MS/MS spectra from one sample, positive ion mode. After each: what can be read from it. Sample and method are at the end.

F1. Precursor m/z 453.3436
227.1755:100[C12H23N2O2+] 100.1121:33[C6H14N+] 209.1649:22[C12H21N2O+]
Interpretation: Composition C24H45N4O4+; not identified further. Retention 191 s.

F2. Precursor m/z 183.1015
99.0441:100[C5H7O2+] 183.1016:60[C10H15O3+ precursor] 165.0912:59[C10H13O2+] 125.0598:57[C7H9O2+] 137.0962:43[C9H13O+] 123.0805:41[C8H11O+] 155.1068:31[C9H15O2+] 113.9638:27 95.0856:25[C7H11+] 127.0754:20[C7H11O2+] 93.0700:20[C7H9+] 97.0649:19[C6H9O+] 147.0805:18[C10H11O+] 109.1013:14[C8H13+] 119.0857:13[C9H11+] 141.0911:13[C8H13O2+] 81.0701:11[C6H9+] 131.9744:8 109.0649:6[C7H9O+] 141.9587:5 95.0492:5[C6H7O+] 159.9692:5 101.0597:4 83.0494:4 105.0701:3 79.0545:3 124.0759:3
Interpretation: Composition C10H15O3+; not identified further. Retention 191 s.

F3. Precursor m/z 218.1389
183.1017:100[C10H15O3+] 99.0441:25[C5H7O2+] 165.0912:24[C10H13O2+] 155.1067:12[C9H15O2+] 137.0963:6[C9H13O+] 123.0805:6[C8H11O+] 127.0754:6[C7H11O2+] 141.0910:4[C8H13O2+] 125.0598:3
Interpretation: Composition C10H20NO4+; not identified further. Retention 193 s.

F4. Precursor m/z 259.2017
259.2017:100[C13H27N2O3+ precursor] 100.1121:72[C6H14N+] 209.1649:19[C12H21N2O+] 214.1438:11[C11H20NO3+] 227.1754:9[C12H23N2O2+] 86.0965:7[C5H12N+] 117.1386:6[C6H17N2+] 111.0440:6[C6H7O2+] 196.1332:5[C11H18NO2+] 210.1488:5[C12H20NO2+] 114.0914:3[C6H12NO+] 128.0706:3 83.0857:3 186.1489:2 168.1384:2 115.0754:2
Interpretation: C13H27N2O3+; most likely C13H26N2O3 as [M+H]+. No structure assigned. Class: Fatty Acyls. Retention 193 s.
Ranked candidates for C13H26N2O3 [M+H]+: 0.47 7-(6-aminohexylamino)-7-oxoheptanoic acid, NCCCCCCNC(=O)CCCCCC(=O)O | 0.10 methyl 6-(6-aminohexylamino)-6-oxohexanoate, COC(=O)CCCCC(=O)NCCCCCCN | 0.43 none of these

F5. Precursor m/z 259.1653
100.1121:100[C6H14N+] 209.1649:26 227.1755:12 117.1386:9[C6H17N2+] 111.0441:8[C6H7O2+] 214.1438:7[C11H20NO3+] 210.1489:6 114.0914:4[C6H12NO+] 83.0857:4[C6H11+] 241.1547:4 86.0966:4 115.0754:3
Interpretation: Composition C12H23N2O4+; not identified further. Retention 195 s.

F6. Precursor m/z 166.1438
149.1173:100[C7H17O3+] 131.1067:78[C7H15O2+] 117.0910:67[C6H13O2+] 105.0336:17 138.1000:7 124.0754:5 149.0593:3
Interpretation: C7H20NO3+; most likely C7H16O3 as [M+NH4]+. No structure assigned. Retention 195 s.

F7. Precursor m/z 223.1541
89.0599:100[C4H9O2+] 115.0755:62[C6H11O2+] 103.0755:45[C5H11O2+] 117.0547:44[C5H9O3+] 117.0801:40 195.1494:33 116.0788:26 87.0442:21[C4H7O2+] 75.0329:18 107.0704:15[C4H11O3+] 149.0235:14 96.0809:13 147.1017:10[C7H15O3+] 113.1074:9 205.1325:7 117.0909:7[C6H13O2+] 165.1125:7[C7H17O4+] 135.0906:6 133.0859:6[C6H13O3+] 99.0804:6[C6H11O+] 88.0475:4 101.0599:4 99.0441:3 110.0599:3 177.0541:3 90.0634:3
Interpretation: C10H23O5+; most likely C10H22O5 as [M+H]+. No structure assigned. Retention 197 s.

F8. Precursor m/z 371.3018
371.3019:100[C19H39N4O3+ precursor] 100.1122:28[C6H14N+] 128.1071:18[C7H14NO+] 209.1649:11[C12H21N2O+] 227.1756:9[C12H23N2O2+] 255.1704:8[C13H23N2O3+] 83.0858:7[C6H11+] 353.2905:3[C19H37N4O2+] 343.3070:2[C18H39N4O2+] 145.1339:2[C7H17N2O+] 117.1390:2[C6H17N2+] 114.0913:1[C6H12NO+] 210.1487:1[C12H20NO2+] 354.1223:1 139.0867:1
Interpretation: C19H39N4O3+; most likely C19H38N4O3 as [M+H]+. No structure assigned. Retention 198 s.
Ranked candidates for C19H38N4O3 [M+H]+: 0.17 NCCCCCCNC(=O)CCCCC(=O)NCCCCCCNC=O (in silico) | 0.83 none of these

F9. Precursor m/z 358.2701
103.0390:100[C4H7O3+] 147.0652:33[C6H11O4+] 89.0598:26 133.0859:22 87.0442:20[C4H7O2+] 191.0914:15 323.1702:12 358.2701:10[C18H36N3O4+ precursor] 131.0703:8[C6H11O3+] 235.1177:7 114.0913:5[C6H12NO+] 207.1227:5 121.0859:3 103.0752:3 175.0965:3
Interpretation: C18H36N3O4+; most likely C18H35N3O4 as [M+H]+. No structure assigned. Retention 199 s.
Ranked candidates for C18H35N3O4 [M+H]+: 0.50 6-[6-(6-aminohexanoylamino)hexanoylamino]hexanoic acid, NCCCCCC(=O)NCCCCCC(=O)NCCCCCC(=O)O | 0.50 none of these

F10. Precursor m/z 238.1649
115.0754:100[C6H11O2+] 87.0442:42[C4H7O2+] 203.1278:26[C10H19O4+] 133.0860:22[C6H13O3+] 88.0475:14 89.0598:13[C4H9O2+] 131.0704:9 221.1386:6[C10H21O5+] 117.0911:3
Interpretation: C10H24NO5+; most likely C10H20O5 as [M+NH4]+. No structure assigned. Class: Organooxygen compounds. Retention 199 s.
Ranked candidates for C10H20O5 [M+NH4]+: 0.41 4-[2-[2-(2-hydroxyethoxy)ethoxy]ethoxy]butan-2-one, CC(=O)CCOCCOCCOCCO | 0.13 2-[2-[2-(2-ethenoxyethoxy)ethoxy]ethoxy]ethanol, C=COCCOCCOCCOCCO | 0.46 none of these

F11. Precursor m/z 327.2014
89.0598:100[C4H9O2+] 133.0860:59[C6H13O3+] 177.1123:11[C8H17O4+] 327.2016:9[C14H31O8+ precursor]
Interpretation: Composition C14H31O8+; not identified further. Class: Organooxygen compounds. Retention 202 s.

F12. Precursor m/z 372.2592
89.0598:100[C4H9O2+] 133.0860:93[C6H13O3+] 327.2016:79[C14H31O8+] 177.1122:22[C8H17O4+] 161.0447:22[C6H9O5+] 99.0442:22[C5H7O2+] 103.0390:21[C4H7O3+] 143.0703:16[C7H11O3+] 114.1278:14 114.0914:14 239.1489:10[C10H23O6+] 87.0442:8[C4H7O2+] 319.1185:7 187.0968:6[C9H15O4+] 337.0934:6 337.1242:6 125.0599:6[C7H9O2+] 283.1757:5[C12H27O7+] 195.1230:5[C8H19O5+] 221.1392:4 355.1030:4 291.0876:3
Interpretation: C16H38NO8+; most likely C16H34O8 as [M+NH4]+. No structure assigned. Class: Organooxygen compounds. Retention 203 s.
Ranked candidates for C16H34O8 [M+NH4]+: 0.20 CCOCCOCCOCCOCCOCCOCCOCCO | 0.80 none of these

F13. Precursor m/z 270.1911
103.0755:100[C5H11O2+ from *CCOCCOC] 253.1649:75[C11H25O6+] 89.0599:65[C4H9O2+] 133.0860:50[C6H13O3+] 147.1017:28[C7H15O3+ from *CCOCCOCCOC] 177.1122:8[C8H17O4+] 87.0443:6[C4H7O2+] 99.0441:6[C5H7O2+] 225.1600:6 117.0546:4 209.1385:4 165.1122:4
Interpretation: Best structure, with high confidence: 2,5,8,11,14-Pentaoxahexadecan-16-ol, COCCOCCOCCOCCOCCO (C11H24O6, [M+NH4]+). Class: Organooxygen compounds. Retention 203 s.
Ranked candidates for C11H24O6 [M+NH4]+: 0.95 2,5,8,11,14-Pentaoxahexadecan-16-ol, COCCOCCOCCOCCOCCO | 0.05 none of these

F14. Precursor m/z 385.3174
385.3176:100[C20H41N4O3+ precursor] 100.1121:32[C6H14N+] 142.1228:16[C8H16NO+] 209.1650:12[C12H21N2O+] 269.1861:6[C14H25N2O3+] 210.1491:5[C12H20NO2+] 227.1755:5[C12H23N2O2+] 367.3069:5[C20H39N4O2+] 128.0707:3[C6H10NO2+] 114.0914:3[C6H12NO+] 159.1494:3[C8H19N2O+] 228.1597:3[C12H22NO3+] 83.0857:2[C6H11+] 117.1387:1[C6H17N2+] 100.0758:1 241.1546:1
Interpretation: C20H41N4O3+; most likely C20H40N4O3 as [M+H]+. No structure assigned. Class: Carboxylic acids and derivatives. Retention 205 s.
Ranked candidates for C20H40N4O3 [M+H]+: 0.19 CC(=O)NCCCCCCNC(=O)CCCCC(=O)NCCCCCCN (in silico) | 0.81 none of these

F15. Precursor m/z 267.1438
117.0546:100[C5H9O3+] 89.0598:19[C4H9O2+] 133.0859:12[C6H13O3+] 161.0809:3 87.0442:3
Interpretation: Composition C11H23O7+; not identified further. Class: Carboxylic acids and derivatives. Retention 206 s.

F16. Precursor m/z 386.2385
87.0442:100[C4H7O2+] 89.0598:38[C4H9O2+] 103.0391:38[C4H7O3+] 133.0860:34[C6H13O3+] 341.1811:18[C14H29O9+] 131.0703:16[C6H11O3+] 100.1121:14 83.0493:14[C5H7O+] 113.0598:12[C6H9O2+] 99.0440:10[C5H7O2+] 351.1076:9 175.0965:9[C8H15O4+] 369.1148:7 142.1228:6 235.1171:6 177.1118:6[C8H17O4+] 101.1153:6 333.0975:6 239.1497:5[C10H23O6+] 287.1273:5 323.1108:5 147.0652:5[C6H11O4+] 305.1021:5 287.0909:4 117.0547:4 305.1385:4 95.0490:4 209.1646:4
Interpretation: C16H36NO9+; most likely C16H32O9 as [M+NH4]+. No structure assigned. Retention 207 s.
Ranked candidates for C16H32O9 [M+NH4]+: 0.15 CCOC(=O)COCCOCCOCCOCCOCCOCCO | 0.85 none of these

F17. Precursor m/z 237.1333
99.0441:100[C5H7O2+] 87.0442:21[C4H7O2+] 89.0598:11[C4H9O2+] 205.1071:7[C9H17O5+] 131.0703:6[C6H11O3+] 117.0546:6[C5H9O3+] 133.0859:4[C6H13O3+]
Interpretation: Composition C10H21O6+; not identified further. Class: Carboxylic acids and derivatives. Retention 208 s.

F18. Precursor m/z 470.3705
470.3706:100[C24H48N5O4+ precursor] 100.1122:23[C6H14N+] 210.1491:16[C12H20NO2+] 209.1651:15[C12H21N2O+] 453.3441:8[C24H45N4O4+] 343.3069:5[C18H39N4O2+] 244.2021:5[C12H26N3O2+] 227.1755:4[C12H23N2O2+] 182.1544:3[C11H20NO+] 336.2281:3 435.3334:2[C24H43N4O3+] 128.0708:2[C6H10NO2+] 452.3604:2[C24H46N5O3+] 326.2812:2[C18H36N3O2+] 226.1909:2[C12H24N3O+] 337.2128:2 354.2372:1 139.0868:1[C7H11N2O+] 83.0858:1[C6H11+] 111.0441:1[C6H7O2+] 228.1597:1[C12H22NO3+] 140.0706:1[C7H10NO2+] 435.1328:1 389.1244:1 117.1388:1
Interpretation: C24H48N5O4+; most likely C24H47N5O4 as [M+H]+. No structure assigned. Retention 209 s.

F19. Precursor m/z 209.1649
100.1121:100[C6H14N+] 209.1651:99[C12H21N2O+ precursor] 83.0858:25[C6H11+] 139.0866:23[C7H11N2O+] 82.0653:13[C5H8N+] 127.0862:12[C6H11N2O+] 191.0822:11 110.0600:11[C6H8NO+] 149.0598:10 164.1072:10[C10H14NO+] 126.0915:8[C7H12NO+] 163.0751:8 93.0699:7[C7H9+] 124.0757:7[C7H10NO+] 121.0649:7[C8H9O+] 145.1013:6[C11H13+] 107.0856:6[C8H11+] 131.0855:6[C10H11+] 192.1021:6 149.0962:6[C10H13O+] 103.0752:6 89.0598:5 105.0697:5[C8H9+] 84.9599:5 191.1205:5 163.1119:5[C11H15O+] 84.0809:5[C5H10N+] 135.0801:5[C9H11O+]
Interpretation: Composition C12H21N2O+; not identified further. Retention 211 s.

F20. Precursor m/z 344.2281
89.0599:100[C4H9O2+ from *CCOCCO] 133.0860:67[C6H13O3+ from *CCOCCOCCO] 117.0547:49[C5H9O3+] 327.2017:38[C14H31O8+] 87.0443:26[C4H7O2+] 177.1123:17[C8H17O4+ from *CCOCCOCCOCCO] 99.0442:9[C5H7O2+] 309.1571:5 131.0704:4[C6H11O3+] 239.1492:4 161.0812:4 223.1180:4 283.1750:3
Interpretation: Best structure, with high confidence: heptaethylene glycol, OCCOCCOCCOCCOCCOCCOCCO (C14H30O8, [M+NH4]+). Class: Organooxygen compounds. Retention 211 s.
Ranked candidates for C14H30O8 [M+NH4]+: 0.92 heptaethylene glycol, OCCOCCOCCOCCOCCOCCOCCO | 0.08 none of these

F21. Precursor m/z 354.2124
291.1446:100[C13H23O7+] 217.1068:32 111.0444:21[C6H7O2+] 173.0815:20[C8H13O4+] 337.1318:16 336.1082:16 129.0547:14[C6H9O3+] 336.1452:14 319.1206:13 99.0442:13[C5H7O2+] 155.0699:11[C8H11O3+] 203.0913:11 155.0338:10[C7H7O4+] 89.0599:10[C4H9O2+] 308.1146:8 309.1438:8 318.0972:8 318.1345:8 87.0444:7[C4H7O2+] 85.0286:7[C4H5O2+] 103.0390:7[C4H7O3+] 195.1230:6[C8H19O5+] 187.0605:6[C8H11O5+] 319.1557:6 185.0808:5[C9H13O4+] 310.1663:5 101.0597:5[C5H9O2+] 83.0492:5[C5H7O+]
Interpretation: C15H32NO8+; most likely C15H28O8 as [M+NH4]+. No structure assigned. Retention 213 s.

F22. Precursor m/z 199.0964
111.0441:100[C6H7O2+] 155.0704:20[C8H11O3+] 154.1228:19 89.0598:10[C4H9O2+]
Interpretation: Composition C10H15O4+; not identified further. Retention 216 s.

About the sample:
Source given for the study: environmental samples
Acquired on: Q Exactive
Setting: coral reef
Material: reef water dissolved organic matter
Project: Moorea2021 Diel PearlJam Recharge
Keywords: Coral reefs, DOM
Repository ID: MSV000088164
